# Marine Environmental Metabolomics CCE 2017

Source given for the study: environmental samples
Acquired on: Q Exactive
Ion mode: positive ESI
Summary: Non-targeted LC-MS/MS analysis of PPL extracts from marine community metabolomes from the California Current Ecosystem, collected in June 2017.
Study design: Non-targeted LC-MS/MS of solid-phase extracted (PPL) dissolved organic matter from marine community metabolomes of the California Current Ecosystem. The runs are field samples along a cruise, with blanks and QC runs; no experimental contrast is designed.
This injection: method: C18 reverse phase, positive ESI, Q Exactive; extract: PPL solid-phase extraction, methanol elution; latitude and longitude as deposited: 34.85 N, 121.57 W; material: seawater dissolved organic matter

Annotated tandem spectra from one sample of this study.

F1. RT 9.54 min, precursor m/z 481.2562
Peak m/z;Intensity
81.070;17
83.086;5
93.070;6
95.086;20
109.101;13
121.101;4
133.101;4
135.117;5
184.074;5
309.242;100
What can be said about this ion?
Lipid LPG 16:2 (C22H41O9P, [M+H]+); chains and positions are not fixed. Confidence 0.91.
Annotated peaks: 309.242 = C19H33O3+; 135.117 = C10H15+; 133.101 = C10H13+; 121.101 = C9H13+; 109.101 = C8H13+; 95.086 = C7H11+; 93.070 = C7H9+; 83.086 = C6H11+; 81.070 = C6H9+

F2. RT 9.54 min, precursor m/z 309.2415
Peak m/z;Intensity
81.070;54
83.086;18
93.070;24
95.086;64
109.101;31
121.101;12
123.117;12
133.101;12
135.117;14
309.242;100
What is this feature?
The ion is C19H33O3+. Possibly formed in the source. Confidence 1.00.
Annotated peaks: 309.242 = C19H33O3+ precursor; 135.117 = C10H15+; 133.101 = C10H13+; 123.117 = C9H15+; 121.101 = C9H13+; 109.101 = C8H13+; 95.086 = C7H11+; 93.070 = C7H9+; 83.086 = C6H11+; 81.070 = C6H9+

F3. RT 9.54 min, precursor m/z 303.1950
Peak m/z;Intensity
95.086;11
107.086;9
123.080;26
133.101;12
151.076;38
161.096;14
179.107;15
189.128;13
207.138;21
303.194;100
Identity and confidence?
The ion is C19H27O3+. Confidence 1.00.
Annotated peaks: 303.194 = C19H27O3+ precursor; 207.138 = C13H19O2+ (C6H8O lost); 189.128 = C13H17O+; 179.107 = C11H15O2+; 161.096 = C11H13O+; 151.076 = C9H11O2+; 133.101 = C10H13+; 123.080 = C8H11O+; 107.086 = C8H11+; 95.086 = C7H11+

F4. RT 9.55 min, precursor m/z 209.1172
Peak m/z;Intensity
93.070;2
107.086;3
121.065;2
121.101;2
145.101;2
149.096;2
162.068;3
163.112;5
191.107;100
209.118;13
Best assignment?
C12H17O3+; most likely C12H16O3 as [M+H]+. No structure assigned. Confidence 0.98.
Annotated peaks: 209.118 = C12H17O3+ precursor; 191.107 = C12H15O2+ (H2O lost); 163.112 = C11H15O+ (CH2O2 lost)

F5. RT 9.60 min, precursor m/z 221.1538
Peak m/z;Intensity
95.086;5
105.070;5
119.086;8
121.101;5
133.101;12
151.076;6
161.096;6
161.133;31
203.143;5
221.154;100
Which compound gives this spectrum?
The ion is C14H21O2+. Confidence 1.00.
Annotated peaks: 221.154 = C14H21O2+ precursor; 203.143 = C14H19O+ (H2O lost); 161.133 = C12H17+ (C2H4O2 lost); 161.096 = C11H13O+ (C3H8O lost); 151.076 = C9H11O2+ (C5H10 lost); 133.101 = C10H13+ (C4H8O2 lost); 121.101 = C9H13+; 119.086 = C9H11+; 105.070 = C8H9+; 95.086 = C7H11+

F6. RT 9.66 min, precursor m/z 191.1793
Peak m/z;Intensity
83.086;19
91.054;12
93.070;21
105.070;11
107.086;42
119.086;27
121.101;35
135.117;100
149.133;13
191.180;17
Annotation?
The ion is C14H23+. Possibly formed in the source. Confidence 1.00.
Annotated peaks: 191.180 = C14H23+ precursor; 149.133 = C11H17+ (C3H6 lost); 135.117 = C10H15+ (C4H8 lost); 121.101 = C9H13+ (C5H10 lost); 119.086 = C9H11+ (C5H12 lost); 107.086 = C8H11+ (C6H12 lost); 105.070 = C8H9+ (C6H14 lost); 93.070 = C7H9+ (C7H14 lost); 91.054 = C7H7+; 83.086 = C6H11+

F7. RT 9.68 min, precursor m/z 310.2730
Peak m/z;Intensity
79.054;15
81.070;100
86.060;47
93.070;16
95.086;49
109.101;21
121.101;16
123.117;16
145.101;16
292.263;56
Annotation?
The ion is C19H36NO2+. Confidence 1.00.
Annotated peaks: 292.263 = C19H34NO+ (H2O lost); 123.117 = C9H15+; 121.101 = C9H13+; 109.101 = C8H13+; 95.086 = C7H11+; 93.070 = C7H9+; 86.060 = C4H8NO+; 81.070 = C6H9+; 79.054 = C6H7+

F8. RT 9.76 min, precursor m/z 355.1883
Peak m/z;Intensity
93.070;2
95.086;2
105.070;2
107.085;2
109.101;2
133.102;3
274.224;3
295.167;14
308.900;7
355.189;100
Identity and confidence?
C20H28NaO4+; most likely C20H28O4 as [M+Na]+. No structure assigned. Confidence 0.96.
Structure candidates for C20H28O4 [M+Na]+, most likely first: 17beta-Hydroxy-4-oxa-5alpha-androst-1-en-3-one acetate, CC(=O)OC1CCC2C3CCC4OC(=O)C=CC4(C)C3CCC12C: 25%; CC(=O)OC1CCC2C3CCC4=CC(=O)CCC4(O)C3CCC12C: 8%; CC(=O)OC1CCC2C3CCC45CC(=O)CCC4(O5)C3CCC12C: 6%; CC(=O)C=CC=C(C)C=C=C1C(C)(C)CC(OC(C)=O)CC1(C)O: 5%; something else: 56%
Annotated peaks: 355.189 = C20H28NaO4+ precursor; 295.167 = C18H24NaO2+ (C2H4O2 lost); 133.102 = C10H13+; 109.101 = C8H13+; 107.085 = C8H11+; 105.070 = C8H9+; 95.086 = C7H11+; 93.070 = C7H9+

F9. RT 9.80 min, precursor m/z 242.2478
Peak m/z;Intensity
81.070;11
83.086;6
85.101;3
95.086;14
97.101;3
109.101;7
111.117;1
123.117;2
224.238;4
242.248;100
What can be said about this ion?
C15H32NO+; most likely C15H31NO as [M+H]+. No structure assigned. Confidence 0.95.
Structure candidates for C15H31NO [M+H]+, most likely first: 2-aminopentadec-4-en-1-ol, CCCCCCCCCCC=CCC(N)CO: 31%; 15-aminopentadecan-2-one, CC(=O)CCCCCCCCCCCCCN: 20%; something else: 49%
Annotated peaks: 242.248 = C15H32NO+ precursor; 224.238 = C15H30N+ (H2O lost); 123.117 = C9H15+; 111.117 = C8H15+; 109.101 = C8H13+; 97.101 = C7H13+; 95.086 = C7H11+; 85.101 = C6H13+; 83.086 = C6H11+; 81.070 = C6H9+

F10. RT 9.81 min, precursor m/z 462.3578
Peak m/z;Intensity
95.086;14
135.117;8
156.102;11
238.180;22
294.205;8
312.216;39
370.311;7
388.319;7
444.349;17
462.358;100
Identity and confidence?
The ion is C28H48NO4+. Confidence 0.97.
Annotated peaks: 462.358 = C28H48NO4+ precursor; 444.349 = C28H46NO3+ (H2O lost); 370.311 = C25H40NO+ (C3H8O3 lost); 312.216 = C17H30NO4+; 238.180 = C14H24NO2+; 156.102 = C8H14NO2+; 135.117 = C10H15+; 95.086 = C7H11+

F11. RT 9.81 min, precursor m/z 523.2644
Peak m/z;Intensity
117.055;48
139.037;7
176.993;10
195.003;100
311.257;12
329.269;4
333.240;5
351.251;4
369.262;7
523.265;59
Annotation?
C22H45NaO10P+; most likely C22H45O10P as [M+Na]+. No structure assigned. Class: Glycerophospholipids. Confidence 0.98.
Annotated peaks: 523.265 = C22H45NaO10P+ precursor; 369.262 = C19H38NaO5+; 351.251 = C19H36NaO4+; 311.257 = C19H35O3+; 195.003 = C3H9NaO6P+; 176.993 = C3H7NaO5P+; 139.037 = C5H8NaO3+; 117.055 = C5H9O3+

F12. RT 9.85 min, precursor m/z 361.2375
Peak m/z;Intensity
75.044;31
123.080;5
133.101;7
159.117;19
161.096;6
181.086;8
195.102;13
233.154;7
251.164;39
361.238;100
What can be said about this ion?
The ion is C22H33O4+. Confidence 0.99.
Annotated peaks: 361.238 = C22H33O4+ precursor; 251.164 = C15H23O3+; 233.154 = C15H21O2+; 195.102 = C11H15O3+; 181.086 = C10H13O3+; 161.096 = C11H13O+; 159.117 = C12H15+; 133.101 = C10H13+; 123.080 = C8H11O+; 75.044 = C3H7O2+

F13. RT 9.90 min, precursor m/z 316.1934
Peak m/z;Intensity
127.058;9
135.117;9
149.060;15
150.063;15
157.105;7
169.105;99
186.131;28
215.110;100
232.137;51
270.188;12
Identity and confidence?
C16H30NO3S+; most likely C16H29NO3S as [M+H]+. No structure assigned. Confidence 0.94.
Annotated peaks: 270.188 = C15H28NOS+ (CH2O2 lost); 232.137 = C11H22NO2S+ (C5H8O lost); 215.110 = C11H19O2S+; 186.131 = C10H20NS+; 169.105 = C10H17S+; 157.105 = C9H17S+; 149.060 = C9H9O2+; 135.117 = C10H15+; 127.058 = C7H11S+

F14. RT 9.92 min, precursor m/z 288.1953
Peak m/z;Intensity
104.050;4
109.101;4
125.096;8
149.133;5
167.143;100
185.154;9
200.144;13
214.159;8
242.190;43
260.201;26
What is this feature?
The ion is C18H26NO2+. Confidence 0.99.
Annotated peaks: 260.201 = C17H26NO+ (CO lost); 242.190 = C17H24N+ (CH2O2 lost); 214.159 = C15H20N+ (C3H6O2 lost); 200.144 = C14H18N+ (C4H8O2 lost); 185.154 = C11H21O2+; 167.143 = C11H19O+; 149.133 = C11H17+; 125.096 = C8H13O+; 104.050 = C7H6N+

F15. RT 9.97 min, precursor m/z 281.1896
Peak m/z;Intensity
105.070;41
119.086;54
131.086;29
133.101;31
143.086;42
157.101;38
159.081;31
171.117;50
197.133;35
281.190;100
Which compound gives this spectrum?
The ion is C20H25O+. Confidence 1.00.
Annotated peaks: 281.190 = C20H25O+ precursor; 197.133 = C15H17+ (C5H8O lost); 171.117 = C13H15+; 159.081 = C11H11O+; 157.101 = C12H13+; 143.086 = C11H11+; 133.101 = C10H13+; 131.086 = C10H11+; 119.086 = C9H11+; 105.070 = C8H9+

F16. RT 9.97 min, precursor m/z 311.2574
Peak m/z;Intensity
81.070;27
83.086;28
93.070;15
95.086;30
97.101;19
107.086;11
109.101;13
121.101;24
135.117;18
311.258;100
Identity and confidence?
The ion is C19H35O3+. Class: Glycerolipids. Confidence 1.00.
Annotated peaks: 311.258 = C19H35O3+ precursor; 135.117 = C10H15+; 121.101 = C9H13+; 109.101 = C8H13+; 107.086 = C8H11+; 97.101 = C7H13+; 95.086 = C7H11+; 93.070 = C7H9+; 83.086 = C6H11+; 81.070 = C6H9+

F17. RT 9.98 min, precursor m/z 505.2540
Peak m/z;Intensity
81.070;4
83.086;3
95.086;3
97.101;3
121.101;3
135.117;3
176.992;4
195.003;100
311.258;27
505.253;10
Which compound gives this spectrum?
C22H43NaO9P+; most likely C22H43O9P as [M+Na]+. No structure assigned. Class: Glycerophospholipids. Confidence 0.99.
Annotated peaks: 505.253 = C22H43NaO9P+ precursor; 311.258 = C19H35O3+; 195.003 = C3H9NaO6P+; 176.992 = C3H7NaO5P+

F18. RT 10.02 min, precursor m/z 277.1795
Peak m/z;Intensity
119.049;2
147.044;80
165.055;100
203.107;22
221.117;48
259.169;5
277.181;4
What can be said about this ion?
The ion is C17H25O3+. Class: Cinnamic acids and derivatives. Confidence 1.00.
Annotated peaks: 277.181 = C17H25O3+ precursor; 259.169 = C17H23O2+ (H2O lost); 221.117 = C13H17O3+ (C4H8 lost); 203.107 = C13H15O2+ (C4H10O lost); 165.055 = C9H9O3+; 147.044 = C9H7O2+

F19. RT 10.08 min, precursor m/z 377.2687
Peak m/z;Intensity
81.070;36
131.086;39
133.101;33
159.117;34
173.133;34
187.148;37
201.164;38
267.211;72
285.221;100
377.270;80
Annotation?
The ion is C23H37O4+. Confidence 1.00.
Annotated peaks: 377.270 = C23H37O4+ precursor; 285.221 = C20H29O+ (C3H8O3 lost); 267.211 = C20H27+; 201.164 = C15H21+; 187.148 = C14H19+; 173.133 = C13H17+; 159.117 = C12H15+; 133.101 = C10H13+; 131.086 = C10H11+; 81.070 = C6H9+

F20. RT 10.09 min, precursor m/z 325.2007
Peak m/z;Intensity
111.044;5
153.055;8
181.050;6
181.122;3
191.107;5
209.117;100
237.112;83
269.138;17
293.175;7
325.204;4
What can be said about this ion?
Tentative composition C18H29O5+. Confidence 0.84.
Annotated peaks: 325.204 = C18H29O5+ precursor; 293.175 = C17H25O4+ (CH4O lost); 269.138 = C14H21O5+ (C4H8 lost); 237.112 = C13H17O4+ (C5H12O lost); 209.117 = C12H17O3+; 191.107 = C12H15O2+; 181.050 = C9H9O4+; 153.055 = C8H9O3+; 111.044 = C6H7O2+

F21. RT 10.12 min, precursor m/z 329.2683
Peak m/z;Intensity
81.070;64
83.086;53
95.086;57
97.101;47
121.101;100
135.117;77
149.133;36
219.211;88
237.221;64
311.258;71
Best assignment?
The ion is C19H37O4+. Class: Glycerolipids. Confidence 1.00.
Annotated peaks: 311.258 = C19H35O3+ (H2O lost); 237.221 = C16H29O+ (C3H8O3 lost); 219.211 = C16H27+; 149.133 = C11H17+; 135.117 = C10H15+; 121.101 = C9H13+; 97.101 = C7H13+; 95.086 = C7H11+; 83.086 = C6H11+; 81.070 = C6H9+

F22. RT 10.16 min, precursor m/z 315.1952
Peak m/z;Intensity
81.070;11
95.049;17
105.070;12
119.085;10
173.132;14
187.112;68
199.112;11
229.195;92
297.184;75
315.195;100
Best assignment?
The ion is C20H27O3+. Class: Prenol lipids. Confidence 1.00.
Annotated peaks: 315.195 = C20H27O3+ precursor; 297.184 = C20H25O2+ (H2O lost); 229.195 = C17H25+ (C3H2O3 lost); 199.112 = C14H15O+; 187.112 = C13H15O+; 173.132 = C13H17+; 119.085 = C9H11+; 105.070 = C8H9+; 95.049 = C6H7O+; 81.070 = C6H9+

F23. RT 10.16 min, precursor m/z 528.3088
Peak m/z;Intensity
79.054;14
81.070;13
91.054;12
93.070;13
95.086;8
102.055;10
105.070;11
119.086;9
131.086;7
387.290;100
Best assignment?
LPE 22:5, C27H46NO7P, [M+H]+; lysophosphatidylethanolamine by its class-specific fragments. The chain is known only by its carbons and double bonds.
Annotated peaks: 387.290 = C25H39O3+; 131.086 = C10H11+; 119.086 = C9H11+; 105.070 = C8H9+; 102.055 = C4H8NO2+; 95.086 = C7H11+; 93.070 = C7H9+; 91.054 = C7H7+; 81.070 = C6H9+; 79.054 = C6H7+

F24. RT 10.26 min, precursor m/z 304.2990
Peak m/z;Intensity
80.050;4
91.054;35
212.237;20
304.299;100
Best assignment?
The ion is C21H38N+. Class: Benzene and substituted derivatives. Confidence 1.00.
Annotated peaks: 304.299 = C21H38N+ precursor; 212.237 = C14H30N+ (C7H8 lost); 91.054 = C7H7+; 80.050 = C5H6N+

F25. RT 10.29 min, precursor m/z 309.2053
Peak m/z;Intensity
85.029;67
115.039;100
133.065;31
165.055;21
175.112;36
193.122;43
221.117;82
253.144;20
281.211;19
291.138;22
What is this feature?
The ion is C18H29O4+. Confidence 0.97.
Annotated peaks: 281.211 = C17H29O3+ (CO lost); 253.144 = C14H21O4+ (C4H8 lost); 221.117 = C13H17O3+ (C5H12O lost); 193.122 = C12H17O2+; 175.112 = C12H15O+; 165.055 = C9H9O3+; 133.065 = C9H9O+; 115.039 = C5H7O3+; 85.029 = C4H5O2+

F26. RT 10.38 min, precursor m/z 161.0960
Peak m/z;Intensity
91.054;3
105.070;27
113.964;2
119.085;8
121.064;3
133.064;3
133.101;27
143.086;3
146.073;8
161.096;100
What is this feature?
The ion is C11H13O+. Confidence 1.00.
Annotated peaks: 161.096 = C11H13O+ precursor; 146.073 = C10H10O+•; 143.086 = C11H11+ (H2O lost); 133.101 = C10H13+ (CO lost); 133.064 = C9H9O+ (C2H4 lost); 121.064 = C8H9O+ (C3H4 lost); 119.085 = C9H11+ (C2H2O lost); 105.070 = C8H9+ (C3H4O lost); 91.054 = C7H7+ (C4H6O lost)

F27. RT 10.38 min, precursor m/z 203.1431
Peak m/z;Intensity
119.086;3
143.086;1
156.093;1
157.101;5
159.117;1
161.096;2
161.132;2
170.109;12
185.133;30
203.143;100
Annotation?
The ion is C14H19O+. Confidence 1.00.
Annotated peaks: 203.143 = C14H19O+ precursor; 185.133 = C14H17+ (H2O lost); 170.109 = C13H14+•; 161.132 = C12H17+ (C2H2O lost); 161.096 = C11H13O+ (C3H6 lost); 157.101 = C12H13+ (C2H6O lost); 119.086 = C9H11+ (C5H8O lost)

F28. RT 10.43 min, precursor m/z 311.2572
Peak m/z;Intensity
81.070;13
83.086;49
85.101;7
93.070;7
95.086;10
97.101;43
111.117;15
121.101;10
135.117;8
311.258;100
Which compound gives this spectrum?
The ion is C19H35O3+. Class: Glycerolipids. Confidence 1.00.
Annotated peaks: 311.258 = C19H35O3+ precursor; 135.117 = C10H15+; 121.101 = C9H13+; 111.117 = C8H15+; 97.101 = C7H13+; 95.086 = C7H11+; 93.070 = C7H9+; 85.101 = C6H13+; 83.086 = C6H11+; 81.070 = C6H9+

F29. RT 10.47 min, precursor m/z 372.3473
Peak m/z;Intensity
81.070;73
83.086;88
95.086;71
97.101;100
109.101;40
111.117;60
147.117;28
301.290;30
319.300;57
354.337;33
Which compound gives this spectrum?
The ion is C22H46NO3+. Confidence 1.00.
Annotated peaks: 354.337 = C22H44NO2+ (H2O lost); 319.300 = C22H39O+ (2 H2O + NH3 lost); 301.290 = C22H37+ (H9NO3 lost); 147.117 = C11H15+; 111.117 = C8H15+; 109.101 = C8H13+; 97.101 = C7H13+; 95.086 = C7H11+; 83.086 = C6H11+; 81.070 = C6H9+

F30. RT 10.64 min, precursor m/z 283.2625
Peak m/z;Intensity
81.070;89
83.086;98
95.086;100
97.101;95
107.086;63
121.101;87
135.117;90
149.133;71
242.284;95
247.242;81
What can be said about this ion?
C18H35O2+; most likely C18H34O2 as [M+H]+. No structure assigned. Confidence 0.75.
Annotated peaks: 247.242 = C18H31+ (2 H2O lost); 149.133 = C11H17+; 135.117 = C10H15+; 121.101 = C9H13+; 107.086 = C8H11+; 97.101 = C7H13+; 95.086 = C7H11+; 83.086 = C6H11+; 81.070 = C6H9+

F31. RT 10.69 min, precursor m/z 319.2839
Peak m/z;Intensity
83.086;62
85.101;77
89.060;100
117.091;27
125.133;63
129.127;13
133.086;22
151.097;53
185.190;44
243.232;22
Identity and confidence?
The ion is C18H39O4+. Class: Organooxygen compounds. Confidence 0.97.
Annotated peaks: 243.232 = C15H31O2+ (C3H8O2 lost); 185.190 = C12H25O+; 151.097 = C6H15O4+; 129.127 = C8H17O+; 125.133 = C9H17+; 117.091 = C6H13O2+; 85.101 = C6H13+; 83.086 = C6H11+

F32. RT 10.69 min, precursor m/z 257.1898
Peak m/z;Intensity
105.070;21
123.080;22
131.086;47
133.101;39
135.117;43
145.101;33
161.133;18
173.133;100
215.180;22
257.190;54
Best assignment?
The ion is C18H25O+. Confidence 1.00.
Annotated peaks: 257.190 = C18H25O+ precursor; 215.180 = C16H23+ (C2H2O lost); 173.133 = C13H17+ (C5H8O lost); 161.133 = C12H17+ (C6H8O lost); 135.117 = C10H15+; 133.101 = C10H13+; 131.086 = C10H11+; 123.080 = C8H11O+; 105.070 = C8H9+

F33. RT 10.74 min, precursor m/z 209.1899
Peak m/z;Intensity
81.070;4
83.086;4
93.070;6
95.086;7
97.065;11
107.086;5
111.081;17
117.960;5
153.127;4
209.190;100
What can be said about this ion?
The ion is C14H25O+. Confidence 1.00.
Annotated peaks: 209.190 = C14H25O+ precursor; 153.127 = C10H17O+ (C4H8 lost); 111.081 = C7H11O+ (C7H14 lost); 107.086 = C8H11+; 97.065 = C6H9O+; 95.086 = C7H11+; 93.070 = C7H9+; 83.086 = C6H11+; 81.070 = C6H9+

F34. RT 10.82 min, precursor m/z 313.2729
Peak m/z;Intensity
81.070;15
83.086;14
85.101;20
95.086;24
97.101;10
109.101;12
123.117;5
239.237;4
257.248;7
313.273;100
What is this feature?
The ion is C19H37O3+. Class: Glycerolipids. Confidence 1.00.
Annotated peaks: 313.273 = C19H37O3+ precursor; 257.248 = C16H33O2+ (C3H4O lost); 239.237 = C16H31O+ (C3H6O2 lost); 123.117 = C9H15+; 109.101 = C8H13+; 97.101 = C7H13+; 95.086 = C7H11+; 85.101 = C6H13+; 83.086 = C6H11+; 81.070 = C6H9+

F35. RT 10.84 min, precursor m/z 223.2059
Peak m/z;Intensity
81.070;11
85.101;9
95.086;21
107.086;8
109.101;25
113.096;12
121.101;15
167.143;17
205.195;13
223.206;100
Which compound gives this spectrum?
C15H27O+; most likely C15H26O as [M+H]+. No structure assigned. Confidence 0.74.
Annotated peaks: 223.206 = C15H27O+ precursor; 205.195 = C15H25+ (H2O lost); 167.143 = C11H19O+ (C4H8 lost); 121.101 = C9H13+; 113.096 = C7H13O+; 109.101 = C8H13+; 107.086 = C8H11+; 95.086 = C7H11+; 85.101 = C6H13+; 81.070 = C6H9+

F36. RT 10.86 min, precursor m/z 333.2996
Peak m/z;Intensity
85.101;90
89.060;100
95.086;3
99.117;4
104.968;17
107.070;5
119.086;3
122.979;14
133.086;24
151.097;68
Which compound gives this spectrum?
The ion is C19H41O4+. Class: Organooxygen compounds. Confidence 1.00.
Annotated peaks: 151.097 = C6H15O4+; 107.070 = C4H11O3+; 85.101 = C6H13+

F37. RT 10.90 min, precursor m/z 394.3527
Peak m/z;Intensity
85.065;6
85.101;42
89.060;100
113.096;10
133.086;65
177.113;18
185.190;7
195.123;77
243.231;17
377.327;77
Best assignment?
C21H48NO5+; most likely C21H44O5 as [M+NH4]+. No structure assigned. Class: Organooxygen compounds. Confidence 0.92.
Structure candidates for C21H44O5 [M+NH4]+, most likely first: 2-[2-[2-(2-tridecoxyethoxy)ethoxy]ethoxy]ethanol, CCCCCCCCCCCCCOCCOCCOCCOCCO: 13%; 2-[2-[2-(2-tridecan-7-yloxyethoxy)ethoxy]ethoxy]ethanol, CCCCCCC(CCCCCC)OCCOCCOCCOCCO: 6%; CCCCCCCCCCCC(C)OCCOCCOCCOCCO (in silico): 4%; something else: 77%
Annotated peaks: 377.327 = C21H45O5+ (NH3 lost); 195.123 = C8H19O5+; 185.190 = C12H25O+; 113.096 = C7H13O+; 85.101 = C6H13+; 85.065 = C5H9O+

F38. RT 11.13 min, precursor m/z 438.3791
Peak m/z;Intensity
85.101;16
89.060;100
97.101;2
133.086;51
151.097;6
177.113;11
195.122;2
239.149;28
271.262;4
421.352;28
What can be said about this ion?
C23H52NO6+; most likely C23H48O6 as [M+NH4]+. No structure assigned. Class: Organooxygen compounds. Confidence 0.99.
Structure candidates for C23H48O6 [M+NH4]+, most likely first: 2-[2-[2-[2-(2-tridecoxyethoxy)ethoxy]ethoxy]ethoxy]ethanol, CCCCCCCCCCCCCOCCOCCOCCOCCOCCO: 30%; something else: 70%
Annotated peaks: 421.352 = C23H49O6+ (NH3 lost); 239.149 = C10H23O6+; 151.097 = C6H15O4+; 85.101 = C6H13+
